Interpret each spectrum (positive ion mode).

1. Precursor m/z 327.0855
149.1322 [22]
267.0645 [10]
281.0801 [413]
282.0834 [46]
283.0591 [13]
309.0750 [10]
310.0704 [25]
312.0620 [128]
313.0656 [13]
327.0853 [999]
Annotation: Likely formula C18H14O6 ([M+H]+, ion C18H15O6+). Retention time: 266 s.
Assigned peaks: 327.0853 C18H15O6+ precursor | 312.0620 C17H12O6+• | 281.0801 C17H13O4+ loss of CH2O2

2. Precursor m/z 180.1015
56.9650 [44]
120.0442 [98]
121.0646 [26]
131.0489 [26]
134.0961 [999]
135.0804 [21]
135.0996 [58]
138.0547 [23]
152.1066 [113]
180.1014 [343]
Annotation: The ion is C10H14NO2+. Likely class: Carboxylic acids and derivatives. May be an in-source fragment. Retention time: 266 s.
Assigned peaks: 180.1014 C10H14NO2+ precursor | 152.1066 C9H14NO+ loss of CO | 134.0961 C9H12N+ loss of CH2O2 | 120.0442 C7H6NO+ loss of C3H8O

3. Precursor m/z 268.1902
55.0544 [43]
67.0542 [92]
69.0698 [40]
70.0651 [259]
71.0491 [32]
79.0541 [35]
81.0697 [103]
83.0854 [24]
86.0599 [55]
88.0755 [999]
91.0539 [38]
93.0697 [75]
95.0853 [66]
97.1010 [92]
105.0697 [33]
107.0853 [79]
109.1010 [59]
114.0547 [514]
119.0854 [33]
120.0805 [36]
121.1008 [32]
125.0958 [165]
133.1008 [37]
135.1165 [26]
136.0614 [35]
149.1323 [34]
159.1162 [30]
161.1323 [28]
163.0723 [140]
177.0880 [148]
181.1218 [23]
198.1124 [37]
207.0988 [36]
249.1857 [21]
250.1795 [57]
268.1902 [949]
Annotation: The ion is C15H26NO3+. Retention time: 267 s.
Assigned peaks: 268.1902 C15H26NO3+ precursor | 250.1795 C15H24NO2+ loss of H2O | 125.0958 C8H13O+ loss of C7H13NO2 | 114.0547 C5H8NO2+ loss of C10H18O | 109.1010 C8H13+ loss of C7H13NO3 | 107.0853 C8H11+ loss of C7H15NO3 | 97.1010 C7H13+ loss of C8H13NO3 | 95.0853 C7H11+ loss of C8H15NO3 | 93.0697 C7H9+ loss of C8H17NO3 | 88.0755 C4H10NO+ loss of C11H16O2 | 86.0599 C4H8NO+ loss of C11H18O2 | 81.0697 C6H9+ loss of C9H17NO3 | 70.0651 C4H8N+ loss of C11H18O3 | 69.0698 C5H9+ loss of C10H17NO3 | 67.0542 C5H7+ | 55.0544 C4H7+

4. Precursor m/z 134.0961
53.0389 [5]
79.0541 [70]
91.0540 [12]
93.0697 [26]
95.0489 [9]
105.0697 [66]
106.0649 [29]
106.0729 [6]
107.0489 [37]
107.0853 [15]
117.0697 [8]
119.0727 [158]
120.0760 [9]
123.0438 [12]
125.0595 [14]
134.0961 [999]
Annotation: The ion is C9H12N+. May be an in-source fragment. Retention time: 267 s.
Assigned peaks: 134.0961 C9H12N+ precursor | 119.0727 C8H9N+• | 117.0697 C9H9+ loss of NH3 | 107.0853 C8H11+ loss of HCN | 106.0649 C7H8N+ loss of C2H4 | 105.0697 C8H9+ loss of CH3N | 93.0697 C7H9+ loss of C2H3N | 91.0540 C7H7+ loss of C2H5N | 79.0541 C6H7+ loss of C3H5N

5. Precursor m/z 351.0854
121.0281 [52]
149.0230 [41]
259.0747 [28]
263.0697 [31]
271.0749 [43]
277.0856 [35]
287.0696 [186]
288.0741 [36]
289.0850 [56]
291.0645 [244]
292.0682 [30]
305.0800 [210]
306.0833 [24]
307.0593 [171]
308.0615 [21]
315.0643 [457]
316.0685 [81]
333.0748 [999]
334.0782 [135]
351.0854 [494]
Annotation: The ion is C20H15O6+. Retention time: 268 s.
Assigned peaks: 351.0854 C20H15O6+ precursor | 333.0748 C20H13O5+ loss of H2O | 315.0643 C20H11O4+ loss of 2 H2O | 307.0593 C18H11O5+ loss of C2H4O | 305.0800 C19H13O4+ loss of CH2O2 | 291.0645 C18H11O4+ loss of C2H4O2 | 289.0850 C19H13O3+ loss of CH2O3 | 287.0696 C19H11O3+ loss of CH2O2 + H2O | 271.0749 C19H11O2+ loss of CH4O4 | 149.0230 C8H5O3+ | 121.0281 C7H5O2+

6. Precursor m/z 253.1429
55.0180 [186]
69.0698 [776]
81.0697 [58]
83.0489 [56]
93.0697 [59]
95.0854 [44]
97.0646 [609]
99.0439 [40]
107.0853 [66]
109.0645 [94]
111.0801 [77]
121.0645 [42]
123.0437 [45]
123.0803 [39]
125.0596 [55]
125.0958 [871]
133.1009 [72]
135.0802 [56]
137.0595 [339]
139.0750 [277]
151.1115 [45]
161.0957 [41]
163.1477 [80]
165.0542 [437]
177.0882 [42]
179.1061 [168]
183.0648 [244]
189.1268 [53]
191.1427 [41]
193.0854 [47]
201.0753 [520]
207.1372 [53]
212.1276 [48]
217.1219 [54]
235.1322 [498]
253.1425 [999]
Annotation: Likely formula C14H20O4 ([M+H]+, ion C14H21O4+). Retention time: 269 s.
Candidates for C14H20O4 [M+H]+, with the chance of each: 4-hydroxy-3,5-dimethyl-5-[(E)-3-oxooct-6-enyl]furan-2-one, CC=CCCC(=O)CCC1(C)OC(=O)C(C)=C1O: 0.10 | none of these: 0.90
Assigned peaks: 253.1425 C14H21O4+ precursor | 235.1322 C14H19O3+ loss of H2O | 217.1219 C14H17O2+ loss of 2 H2O | 207.1372 C13H19O2+ loss of CH2O2 | 193.0854 C11H13O3+ loss of C3H8O | 191.1427 C13H19O+ loss of CH2O3 | 189.1268 C13H17O+ loss of CH2O2 + H2O | 183.0648 C9H11O4+ loss of C5H10 | 179.1061 C11H15O2+ loss of C3H6O2 | 165.0542 C9H9O3+ loss of C5H12O | 163.1477 C12H19+ loss of C2H2O4 | 161.0957 C11H13O+ loss of C3H8O3 | 151.1115 C10H15O+ loss of C4H6O3 | 139.0750 C8H11O2+ loss of C6H10O2 | 137.0595 C8H9O2+ loss of C6H12O2 | 135.0802 C9H11O+ loss of C5H10O3 | 133.1009 C10H13+ loss of C4H8O4 | 125.0958 C8H13O+ loss of C6H8O3 | 125.0596 C7H9O2+ loss of C7H12O2 | 123.0803 C8H11O+ loss of C6H10O3 | 123.0437 C7H7O2+ loss of C7H14O2 | 121.0645 C8H9O+ loss of C6H12O3 | 111.0801 C7H11O+ loss of C7H10O3 | 109.0645 C7H9O+ loss of C7H12O3 | 107.0853 C8H11+ loss of C6H10O4 | 99.0439 C5H7O2+ loss of C9H14O2 | 97.0646 C6H9O+ loss of C8H12O3 | 95.0854 C7H11+ loss of C7H10O4 | 93.0697 C7H9+ loss of C7H12O4 | 83.0489 C5H7O+ loss of C9H14O3 | 81.0697 C6H9+ loss of C8H12O4 | 69.0698 C5H9+ loss of C9H12O4 | 55.0180 C3H3O+ loss of C11H18O3

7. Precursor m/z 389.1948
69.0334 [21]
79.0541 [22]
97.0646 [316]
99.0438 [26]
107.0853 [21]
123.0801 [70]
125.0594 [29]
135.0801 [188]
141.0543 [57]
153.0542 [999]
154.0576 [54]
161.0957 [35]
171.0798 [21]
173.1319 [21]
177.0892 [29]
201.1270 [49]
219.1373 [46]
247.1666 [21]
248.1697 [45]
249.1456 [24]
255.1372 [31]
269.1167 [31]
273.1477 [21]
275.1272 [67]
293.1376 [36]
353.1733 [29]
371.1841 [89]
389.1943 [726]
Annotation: The ion is C22H29O6+. Retention time: 269 s.
Assigned peaks: 389.1943 C22H29O6+ precursor | 371.1841 C22H27O5+ loss of H2O | 275.1272 C16H19O4+ loss of C6H10O2 | 219.1373 C14H19O2+ loss of C8H10O4 | 201.1270 C14H17O+ loss of C8H12O5 | 153.0542 C8H9O3+ | 141.0543 C7H9O3+ | 135.0801 C9H11O+ | 123.0801 C8H11O+ | 97.0646 C6H9O+

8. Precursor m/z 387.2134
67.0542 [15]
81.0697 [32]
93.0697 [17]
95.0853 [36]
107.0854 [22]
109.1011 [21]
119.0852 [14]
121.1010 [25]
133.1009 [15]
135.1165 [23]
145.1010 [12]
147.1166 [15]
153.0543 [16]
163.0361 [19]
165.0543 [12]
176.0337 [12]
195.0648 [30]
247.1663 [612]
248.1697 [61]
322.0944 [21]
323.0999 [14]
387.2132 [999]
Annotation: Likely formula C21H32O5 ([M+Na]+, ion C21H32NaO5+). Retention time: 271 s.
Candidates for C21H32O5 [M+Na]+, with the chance of each: Talarolutin B, CC1CC(=O)C2=C(O1)OC1(C)CCC3C(C)(C)C(O)CC(O)C3(C)C1C2: 0.18 | Tricycloalternarene E, CC(CO)CCCC(C)C1=CCC2(C)OC3=C(CC12O)C(=O)C(O)CC3: 0.04 | Tricycloalternarene 6b, CC(CCC(O)C(C)(C)O)C1=CCC2(C)OC3=C(CC12)C(=O)C(O)CC3: 0.03 | Tricycloalternarene 6a, CC(CCC(O)C(C)(C)O)C1=CCC2(C)OC3=C(CC12)C(=O)CCC3O: 0.03 | none of these: 0.72
Assigned peaks: 387.2132 C21H32NaO5+ precursor | 247.1663 C14H24NaO2+ loss of C7H8O3 | 195.0648 C10H11O4+ loss of C11H21NaO | 121.1010 C9H13+ | 95.0853 C7H11+ | 81.0697 C6H9+

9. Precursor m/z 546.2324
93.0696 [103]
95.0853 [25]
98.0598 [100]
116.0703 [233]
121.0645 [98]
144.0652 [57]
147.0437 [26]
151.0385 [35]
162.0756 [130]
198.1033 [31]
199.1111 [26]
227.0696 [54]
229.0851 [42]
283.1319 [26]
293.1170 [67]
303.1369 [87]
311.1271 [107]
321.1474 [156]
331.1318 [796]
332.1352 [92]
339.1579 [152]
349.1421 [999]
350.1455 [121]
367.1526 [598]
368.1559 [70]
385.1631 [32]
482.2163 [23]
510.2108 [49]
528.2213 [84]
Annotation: The ion is C28H36NO10+. Retention time: 271 s.
Assigned peaks: 528.2213 C28H34NO9+ loss of H2O | 510.2108 C28H32NO8+ loss of 2 H2O | 367.1526 C22H23O5+ loss of C6H13NO5 | 349.1421 C22H21O4+ loss of C6H15NO6 | 339.1579 C21H23O4+ | 321.1474 C21H21O3+ | 311.1271 C19H19O4+ | 303.1369 C21H19O2+ | 293.1170 C19H17O3+ | 229.0851 C14H13O3+ | 227.0696 C14H11O3+ | 162.0756 C6H12NO4+ | 144.0652 C6H10NO3+ | 121.0645 C8H9O+ | 116.0703 C5H10NO2+ | 98.0598 C5H8NO+ | 93.0696 C7H9+

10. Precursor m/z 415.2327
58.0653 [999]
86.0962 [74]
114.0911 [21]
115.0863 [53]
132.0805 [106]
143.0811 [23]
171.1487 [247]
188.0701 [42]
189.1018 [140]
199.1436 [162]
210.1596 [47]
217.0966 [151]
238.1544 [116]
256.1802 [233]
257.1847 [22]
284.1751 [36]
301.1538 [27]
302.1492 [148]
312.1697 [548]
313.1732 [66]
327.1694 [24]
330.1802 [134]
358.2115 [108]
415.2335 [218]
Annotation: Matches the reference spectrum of Tentoxin. Formula C22H30N4O4, ion [M+H]+, structure CC(C)CC1NC(=O)C(C)N(C)C(=O)CNC(=O)C(=Cc2ccccc2)N(C)C1=O. No standard was run, so an isomer is possible. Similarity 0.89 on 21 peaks. Retention time: 274 s.
Assigned peaks: 415.2335 C22H31N4O4+ precursor | 358.2115 C20H28N3O3+ loss of C2H3NO | 330.1802 C18H24N3O3+ loss of C4H7NO | 327.1694 C19H23N2O3+ loss of C3H8N2O | 312.1697 C18H22N3O2+ loss of C4H9NO2 | 302.1492 C16H20N3O3+ loss of C6H11NO | 301.1538 C17H21N2O3+ loss of C5H10N2O | 284.1751 C17H22N3O+ loss of C5H9NO3 | 256.1802 C16H22N3+ loss of C6H9NO4 | 238.1544 C12H20N3O2+ loss of C10H11NO2 | 217.0966 C12H13N2O2+ loss of C10H18N2O2 | 210.1596 C11H20N3O+ | 199.1436 C10H19N2O2+ | 189.1018 C11H13N2O+ | 188.0701 C11H10NO2+ | 171.1487 C9H19N2O+ | 143.0811 C6H11N2O2+ | 132.0805 C9H10N+ | 115.0863 C5H11N2O+ | 114.0911 C6H12NO+ | 86.0962 C5H12N+ | 58.0653 C3H8N+

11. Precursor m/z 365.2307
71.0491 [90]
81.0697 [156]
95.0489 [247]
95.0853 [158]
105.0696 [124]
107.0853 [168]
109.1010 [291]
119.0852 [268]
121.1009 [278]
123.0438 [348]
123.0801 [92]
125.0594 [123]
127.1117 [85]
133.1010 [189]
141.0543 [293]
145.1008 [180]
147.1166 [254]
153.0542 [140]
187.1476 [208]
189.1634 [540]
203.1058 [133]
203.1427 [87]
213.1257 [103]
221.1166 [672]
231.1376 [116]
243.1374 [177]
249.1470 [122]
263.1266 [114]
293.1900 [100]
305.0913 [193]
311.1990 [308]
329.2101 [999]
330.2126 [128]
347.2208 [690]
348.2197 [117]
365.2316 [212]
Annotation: The ion is C21H33O5+. Retention time: 274 s.
Assigned peaks: 365.2316 C21H33O5+ precursor | 347.2208 C21H31O4+ loss of H2O | 329.2101 C21H29O3+ loss of 2 H2O | 311.1990 C21H27O2+ loss of 3 H2O | 293.1900 C21H25O+ loss of H8O4 | 263.1266 C15H19O4+ loss of C6H14O | 231.1376 C15H19O2+ loss of C6H14O3 | 221.1166 C13H17O3+ loss of C8H16O2 | 203.1427 C14H19O+ loss of C7H14O4 | 203.1058 C13H15O2+ loss of C8H18O3 | 189.1634 C14H21+ loss of C7H12O5 | 187.1476 C14H19+ loss of C7H14O5 | 153.0542 C8H9O3+ | 147.1166 C11H15+ | 145.1008 C11H13+ | 141.0543 C7H9O3+ | 133.1010 C10H13+ | 127.1117 C8H15O+ | 125.0594 C7H9O2+ | 123.0801 C8H11O+ | 123.0438 C7H7O2+ | 121.1009 C9H13+ | 119.0852 C9H11+ | 109.1010 C8H13+ | 107.0853 C8H11+ | 105.0696 C8H9+ | 95.0853 C7H11+ | 95.0489 C6H7O+ | 81.0697 C6H9+ | 71.0491 C4H7O+

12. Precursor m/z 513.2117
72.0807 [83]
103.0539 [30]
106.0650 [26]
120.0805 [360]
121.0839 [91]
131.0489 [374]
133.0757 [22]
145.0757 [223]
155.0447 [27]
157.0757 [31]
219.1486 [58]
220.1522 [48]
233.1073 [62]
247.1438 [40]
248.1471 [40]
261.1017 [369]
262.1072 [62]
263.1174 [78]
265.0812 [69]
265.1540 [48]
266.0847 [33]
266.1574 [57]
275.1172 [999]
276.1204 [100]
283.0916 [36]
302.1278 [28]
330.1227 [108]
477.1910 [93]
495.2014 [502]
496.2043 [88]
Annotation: Likely formula C29H28N4O5 ([M+H]+, ion C29H29N4O5+). Retention time: 281 s.
Assigned peaks: 495.2014 C29H27N4O4+ loss of H2O | 477.1910 C29H25N4O3+ loss of 2 H2O | 330.1227 C20H16N3O2+ loss of C9H13NO3 | 275.1172 C18H15N2O+ | 265.1540 C14H21N2O3+ | 265.0812 C12H13N2O5+ | 263.1174 C17H15N2O+ | 261.1017 C17H13N2O+ | 233.1073 C16H13N2+ | 219.1486 C13H19N2O+ | 145.0757 C9H9N2+ | 131.0489 C9H7O+ | 120.0805 C8H10N+ | 72.0807 C4H10N+

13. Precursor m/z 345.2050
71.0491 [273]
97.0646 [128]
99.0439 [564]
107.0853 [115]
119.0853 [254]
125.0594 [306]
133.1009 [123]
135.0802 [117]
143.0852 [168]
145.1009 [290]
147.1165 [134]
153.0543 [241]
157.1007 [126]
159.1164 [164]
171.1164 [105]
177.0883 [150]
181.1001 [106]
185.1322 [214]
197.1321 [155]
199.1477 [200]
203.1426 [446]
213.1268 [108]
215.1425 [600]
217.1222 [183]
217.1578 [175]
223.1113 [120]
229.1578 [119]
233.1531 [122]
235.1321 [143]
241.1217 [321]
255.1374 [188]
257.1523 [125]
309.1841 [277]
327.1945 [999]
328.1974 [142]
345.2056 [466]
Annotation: The ion is C21H29O4+. Retention time: 281 s.
Assigned peaks: 345.2056 C21H29O4+ precursor | 327.1945 C21H27O3+ loss of H2O | 309.1841 C21H25O2+ loss of 2 H2O | 257.1523 C17H21O2+ loss of C4H8O2 | 255.1374 C17H19O2+ loss of C4H10O2 | 241.1217 C16H17O2+ loss of C5H12O2 | 235.1321 C14H19O3+ loss of C7H10O | 233.1531 C15H21O2+ loss of C6H8O2 | 229.1578 C16H21O+ loss of C5H8O3 | 217.1578 C15H21O+ loss of C6H8O3 | 217.1222 C14H17O2+ loss of C7H12O2 | 215.1425 C15H19O+ loss of C6H10O3 | 213.1268 C15H17O+ loss of C6H12O3 | 203.1426 C14H19O+ loss of C7H10O3 | 199.1477 C15H19+ loss of C6H10O4 | 197.1321 C15H17+ loss of C6H12O4 | 185.1322 C14H17+ loss of C7H12O4 | 181.1001 C14H13+ loss of C7H16O4 | 171.1164 C13H15+ loss of C8H14O4 | 159.1164 C12H15+ loss of C9H14O4 | 157.1007 C12H13+ loss of C9H16O4 | 153.0543 C8H9O3+ loss of C13H20O | 147.1165 C11H15+ loss of C10H14O4 | 145.1009 C11H13+ | 143.0852 C11H11+ | 135.0802 C9H11O+ | 133.1009 C10H13+ | 125.0594 C7H9O2+ | 119.0853 C9H11+ | 107.0853 C8H11+ | 99.0439 C5H7O2+ | 97.0646 C6H9O+ | 71.0491 C4H7O+

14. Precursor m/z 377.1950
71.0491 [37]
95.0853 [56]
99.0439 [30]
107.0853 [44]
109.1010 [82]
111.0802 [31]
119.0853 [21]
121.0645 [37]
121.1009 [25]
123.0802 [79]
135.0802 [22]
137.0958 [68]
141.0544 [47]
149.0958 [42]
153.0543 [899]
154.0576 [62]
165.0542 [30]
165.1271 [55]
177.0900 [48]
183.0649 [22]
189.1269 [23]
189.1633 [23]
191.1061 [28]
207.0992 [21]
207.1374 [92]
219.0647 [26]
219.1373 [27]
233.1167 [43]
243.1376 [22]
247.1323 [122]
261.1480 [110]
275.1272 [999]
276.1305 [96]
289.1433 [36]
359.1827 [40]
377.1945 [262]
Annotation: The ion is C21H29O6+. Retention time: 282 s.
Assigned peaks: 377.1945 C21H29O6+ precursor | 275.1272 C16H19O4+ loss of C5H10O2 | 261.1480 C16H21O3+ loss of C5H8O3 | 247.1323 C15H19O3+ loss of C6H10O3 | 233.1167 C14H17O3+ loss of C7H12O3 | 207.1374 C13H19O2+ loss of C8H10O4 | 177.0900 C11H13O2+ | 165.1271 C11H17O+ | 153.0543 C8H9O3+ | 149.0958 C10H13O+ | 141.0544 C7H9O3+ | 137.0958 C9H13O+ | 123.0802 C8H11O+ | 109.1010 C8H13+ | 107.0853 C8H11+ | 95.0853 C7H11+

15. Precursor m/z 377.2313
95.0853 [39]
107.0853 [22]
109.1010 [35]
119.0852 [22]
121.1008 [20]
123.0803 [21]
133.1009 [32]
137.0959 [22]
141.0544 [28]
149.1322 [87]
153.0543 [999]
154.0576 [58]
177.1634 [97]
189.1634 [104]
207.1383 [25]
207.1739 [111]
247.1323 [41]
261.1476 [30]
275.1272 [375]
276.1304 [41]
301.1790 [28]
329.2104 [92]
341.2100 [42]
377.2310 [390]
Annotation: The ion is C22H33O5+. Retention time: 284 s.
Assigned peaks: 377.2310 C22H33O5+ precursor | 341.2100 C22H29O3+ loss of 2 H2O | 329.2104 C21H29O3+ loss of CH4O2 | 275.1272 C16H19O4+ loss of C6H14O | 247.1323 C15H19O3+ loss of C7H14O2 | 207.1739 C14H23O+ loss of C8H10O4 | 189.1634 C14H21+ loss of C8H12O5 | 177.1634 C13H21+ | 153.0543 C8H9O3+ | 149.1322 C11H17+

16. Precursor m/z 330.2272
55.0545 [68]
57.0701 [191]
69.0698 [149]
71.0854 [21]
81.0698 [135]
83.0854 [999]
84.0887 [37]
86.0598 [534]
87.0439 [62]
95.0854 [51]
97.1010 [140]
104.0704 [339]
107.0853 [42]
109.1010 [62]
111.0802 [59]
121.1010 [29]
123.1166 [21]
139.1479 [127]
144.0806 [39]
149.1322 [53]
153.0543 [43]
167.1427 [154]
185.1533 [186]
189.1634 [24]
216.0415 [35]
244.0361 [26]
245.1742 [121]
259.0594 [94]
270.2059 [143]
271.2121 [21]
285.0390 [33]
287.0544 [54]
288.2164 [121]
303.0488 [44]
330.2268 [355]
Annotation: Likely formula C17H31NO5 ([M+H]+, ion C17H32NO5+). Retention time: 285 s.
Assigned peaks: 330.2268 C17H32NO5+ precursor | 288.2164 C15H30NO4+ loss of C2H2O | 270.2059 C15H28NO3+ loss of C2H4O2 | 245.1742 C13H25O4+ loss of C4H7NO | 185.1533 C11H21O2+ loss of C6H11NO3 | 167.1427 C11H19O+ loss of C6H13NO4 | 153.0543 C8H9O3+ loss of C9H23NO2 | 149.1322 C11H17+ loss of C6H15NO5 | 139.1479 C10H19+ loss of C7H13NO5 | 111.0802 C7H11O+ | 109.1010 C8H13+ | 107.0853 C8H11+ | 104.0704 C4H10NO2+ | 97.1010 C7H13+ | 95.0854 C7H11+ | 87.0439 C4H7O2+ | 86.0598 C4H8NO+ | 83.0854 C6H11+ | 81.0698 C6H9+ | 69.0698 C5H9+ | 57.0701 C4H9+ | 55.0545 C4H7+

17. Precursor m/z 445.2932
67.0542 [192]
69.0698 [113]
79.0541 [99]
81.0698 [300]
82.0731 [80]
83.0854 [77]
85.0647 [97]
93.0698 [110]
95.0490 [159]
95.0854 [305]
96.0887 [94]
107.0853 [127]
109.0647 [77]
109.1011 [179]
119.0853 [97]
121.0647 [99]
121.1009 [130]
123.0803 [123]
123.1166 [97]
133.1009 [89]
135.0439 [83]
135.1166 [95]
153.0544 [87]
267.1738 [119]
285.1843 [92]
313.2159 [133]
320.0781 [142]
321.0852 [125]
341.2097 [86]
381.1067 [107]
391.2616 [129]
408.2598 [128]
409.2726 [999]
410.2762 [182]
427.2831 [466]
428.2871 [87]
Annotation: Ion formula probably C27H41O5+. Retention time: 285 s.
Assigned peaks: 427.2831 C27H39O4+ loss of H2O | 409.2726 C27H37O3+ loss of 2 H2O | 391.2616 C27H35O2+ loss of 3 H2O | 341.2097 C22H29O3+ loss of C5H12O2 | 313.2159 C21H29O2+ loss of C6H12O3 | 285.1843 C19H25O2+ loss of C8H16O3 | 267.1738 C19H23O+ loss of C8H18O4 | 153.0544 C8H9O3+ | 135.1166 C10H15+ | 135.0439 C8H7O2+ | 133.1009 C10H13+ | 123.1166 C9H15+ | 123.0803 C8H11O+ | 121.1009 C9H13+ | 121.0647 C8H9O+ | 119.0853 C9H11+ | 109.1011 C8H13+ | 109.0647 C7H9O+ | 107.0853 C8H11+ | 95.0854 C7H11+ | 95.0490 C6H7O+ | 93.0698 C7H9+ | 85.0647 C5H9O+ | 83.0854 C6H11+ | 81.0698 C6H9+ | 79.0541 C6H7+ | 69.0698 C5H9+ | 67.0542 C5H7+

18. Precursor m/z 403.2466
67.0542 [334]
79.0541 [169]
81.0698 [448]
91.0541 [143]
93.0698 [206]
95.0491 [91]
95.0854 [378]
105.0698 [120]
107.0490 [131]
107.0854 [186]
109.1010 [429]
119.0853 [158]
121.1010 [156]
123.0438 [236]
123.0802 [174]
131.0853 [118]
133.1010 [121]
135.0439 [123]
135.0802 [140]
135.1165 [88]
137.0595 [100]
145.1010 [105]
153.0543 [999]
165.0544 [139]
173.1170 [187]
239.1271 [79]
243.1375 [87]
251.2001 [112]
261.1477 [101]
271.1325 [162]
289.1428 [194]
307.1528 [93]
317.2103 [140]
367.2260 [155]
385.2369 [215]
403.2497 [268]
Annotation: The ion is C24H35O5+. Retention time: 286 s.
Assigned peaks: 403.2497 C24H35O5+ precursor | 385.2369 C24H33O4+ loss of H2O | 367.2260 C24H31O3+ loss of 2 H2O | 317.2103 C20H29O3+ loss of C4H6O2 | 307.1528 C17H23O5+ loss of C7H12 | 289.1428 C17H21O4+ loss of C7H14O | 271.1325 C17H19O3+ loss of C7H16O2 | 261.1477 C16H21O3+ loss of C8H14O2 | 251.2001 C16H27O2+ loss of C8H8O3 | 243.1375 C16H19O2+ loss of C8H16O3 | 239.1271 C13H19O4+ loss of C11H16O | 173.1170 C9H17O3+ | 165.0544 C9H9O3+ | 153.0543 C8H9O3+ | 145.1010 C11H13+ | 137.0595 C8H9O2+ | 135.1165 C10H15+ | 135.0802 C9H11O+ | 135.0439 C8H7O2+ | 133.1010 C10H13+ | 131.0853 C10H11+ | 123.0802 C8H11O+ | 123.0438 C7H7O2+ | 121.1010 C9H13+ | 119.0853 C9H11+ | 109.1010 C8H13+ | 107.0854 C8H11+ | 107.0490 C7H7O+ | 105.0698 C8H9+ | 95.0854 C7H11+ | 95.0491 C6H7O+ | 93.0698 C7H9+ | 91.0541 C7H7+ | 81.0698 C6H9+ | 79.0541 C6H7+ | 67.0542 C5H7+

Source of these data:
Organism listed for the study: Alternaria
MS platform: Q Exactive
Material: fungal culture extract
Time: 3 weeks
Method: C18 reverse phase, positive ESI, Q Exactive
Extract: ethyl acetate
Study: Chemical and Genetic Fungal Diversity
MassIVE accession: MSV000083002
